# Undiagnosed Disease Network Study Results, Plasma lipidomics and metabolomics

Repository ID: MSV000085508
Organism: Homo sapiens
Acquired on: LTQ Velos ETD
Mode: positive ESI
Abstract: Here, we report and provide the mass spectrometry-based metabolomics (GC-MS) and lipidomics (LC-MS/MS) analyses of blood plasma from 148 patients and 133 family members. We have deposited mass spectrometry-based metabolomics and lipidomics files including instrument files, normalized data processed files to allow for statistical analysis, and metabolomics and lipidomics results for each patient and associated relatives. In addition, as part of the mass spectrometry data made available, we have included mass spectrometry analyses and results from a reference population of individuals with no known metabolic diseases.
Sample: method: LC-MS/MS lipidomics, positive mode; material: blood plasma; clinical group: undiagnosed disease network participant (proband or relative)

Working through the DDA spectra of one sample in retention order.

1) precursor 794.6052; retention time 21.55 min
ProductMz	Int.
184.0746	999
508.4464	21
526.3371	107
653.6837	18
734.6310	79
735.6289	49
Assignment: Lipid: PC O-38:5 (C46H84NO7P, [M+H]+).

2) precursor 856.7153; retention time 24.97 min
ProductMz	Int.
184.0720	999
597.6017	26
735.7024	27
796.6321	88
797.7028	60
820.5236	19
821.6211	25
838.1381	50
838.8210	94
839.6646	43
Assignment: [M+H]+ of PC O-42:2, C50H98NO7P (rule-based lipid annotation). Only the total of carbons and double bonds is known.

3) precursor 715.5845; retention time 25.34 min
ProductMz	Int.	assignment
183.1748	34	C12H23O+
411.3474	78	C25H47O4+
433.3299	55
439.3787	92	C27H51O4+
461.3606	56	C27H50NaO4+
493.4260	215	C31H57O4+
515.4078	156	C31H56NaO4+
521.4571	68	C33H61O4+
543.4390	55	C33H60NaO4+
715.5851	999	C43H80NaO6+ (precursor)
Assignment: C43H80NaO6+; most likely C43H80O6 as [M+Na]+. No structure assigned.

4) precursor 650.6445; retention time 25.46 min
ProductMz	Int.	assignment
300.2903	19
562.5453	11
590.5776	24
591.2795	12
592.4183	17
593.2504	11
607.2404	11
614.6627	15
632.6335	999	C42H82NO2+ loss of H2O
633.3239	54
Assignment: [M+H]+ of Cer 42:1;O2, C42H83NO3.

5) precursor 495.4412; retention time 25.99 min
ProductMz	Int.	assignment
95.0854	402	C7H11+
97.1011	90	C7H13+
109.1012	322	C8H13+
123.1170	154	C9H15+
165.1640	47	C12H21+
183.1747	217	C12H23O+
211.2057	43	C14H27O+
239.2375	107	C16H31O+
439.2041	57
495.4415	999	C31H59O4+ (precursor)
Assignment: Composition C31H59O4+; not identified further.

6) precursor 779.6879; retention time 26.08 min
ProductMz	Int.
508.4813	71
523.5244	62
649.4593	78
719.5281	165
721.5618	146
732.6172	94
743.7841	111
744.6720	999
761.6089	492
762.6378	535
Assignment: No annotation.

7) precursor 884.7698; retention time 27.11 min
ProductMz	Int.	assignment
585.5300	89
587.5122	446
589.5408	53	C35H73O6+
597.5465	14
599.5296	349	C39H69NO3+•
601.5082	56
849.7836	61
867.7427	999	C56H99O6+ loss of NH3
Assignment: Composition C56H102NO6+; not identified further.

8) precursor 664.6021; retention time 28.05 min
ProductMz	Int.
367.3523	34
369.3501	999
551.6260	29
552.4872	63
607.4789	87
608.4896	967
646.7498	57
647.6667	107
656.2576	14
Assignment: cholesteryl ester; CE 18:3; C45H74O2; [M+NH4]+. Double-bond position and branching are not determined.

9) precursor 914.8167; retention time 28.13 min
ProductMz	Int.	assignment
95.0854	414	C7H11+
109.1012	288	C8H13+
121.1012	225	C9H13+
591.5357	419	C38H71O4+
601.5197	539	C39H69O4+
615.5355	999	C40H71O4+
617.5510	971	C40H73O4+
627.5352	393	C41H71O4+
632.6356	419	C42H82NO2+
634.6505	514	C42H84NO2+
Assignment: Composition C58H108NO6+; not identified further.

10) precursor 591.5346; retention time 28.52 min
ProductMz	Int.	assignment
95.0854	561	C7H11+
97.1011	289	C7H13+
109.1012	400	C8H13+
111.1168	136	C8H15+
121.1014	243	C9H13+
123.1170	198	C9H15+
135.1171	242	C10H15+
149.1327	117	C11H17+
265.2531	198	C18H33O+
591.5360	999	C38H71O4+ (precursor)
Assignment: Composition C38H71O4+; not identified further. Likely class: Glycerolipids.
